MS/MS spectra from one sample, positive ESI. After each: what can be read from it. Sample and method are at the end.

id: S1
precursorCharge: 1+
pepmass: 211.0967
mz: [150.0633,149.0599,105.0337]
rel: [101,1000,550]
ion: [null,"C9H9O2+ (C2H6O2 lost)","C7H5O+ (C4H10O3 lost)"]
Assignment: Likely formula C11H14O4 ([M+H]+, ion C11H15O4+). It comes off at 83 s.
Possible structures for C11H14O4 [M+H]+ (probability): 2-(2-Hydroxyethoxy)ethyl benzoate, O=C(OCCOCCO)c1ccccc1, p=0.57; other, p=0.43

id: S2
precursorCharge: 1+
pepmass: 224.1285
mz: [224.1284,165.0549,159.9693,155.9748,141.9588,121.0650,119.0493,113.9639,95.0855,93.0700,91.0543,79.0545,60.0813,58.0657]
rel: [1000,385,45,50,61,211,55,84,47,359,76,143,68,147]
ion: ["C12H18NO3+ (precursor)","C9H9O3+ (C3H9N lost)",null,null,null,"C8H9O+ (C4H9NO2 lost)","C8H7O+ (C4H11NO2 lost)",null,"C7H11+ (C5H7NO3 lost)","C7H9+ (C5H9NO3 lost)","C7H7+ (C5H11NO3 lost)","C6H7+ (C6H11NO3 lost)","C3H10N+ (C9H8O3 lost)","C3H8N+ (C9H10O3 lost)"]
Assignment: The ion is C12H18NO3+. It comes off at 160 s.

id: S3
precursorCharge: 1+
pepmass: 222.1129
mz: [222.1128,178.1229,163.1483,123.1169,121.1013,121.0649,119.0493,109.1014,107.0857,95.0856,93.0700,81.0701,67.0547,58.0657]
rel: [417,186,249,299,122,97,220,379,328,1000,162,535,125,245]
ion: ["C12H16NO3+ (precursor)","C11H16NO+ (CO2 lost)",null,"C9H15+ (C3HNO3 lost)","C9H13+ (C3H3NO3 lost)","C8H9O+ (C4H7NO2 lost)","C8H7O+ (C4H9NO2 lost)","C8H13+ (C4H3NO3 lost)","C8H11+ (C4H5NO3 lost)","C7H11+ (C5H5NO3 lost)","C7H9+ (C5H7NO3 lost)","C6H9+ (C6H7NO3 lost)","C5H7+ (C7H9NO3 lost)","C3H8N+ (C9H8O3 lost)"]
Assignment: The ion is C12H16NO3+. It comes off at 143 s.

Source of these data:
Species: Mus musculus
MS platform: Q Exactive
Run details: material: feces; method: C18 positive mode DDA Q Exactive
Project: Maternal Infant Mouse Antibiotics
Repository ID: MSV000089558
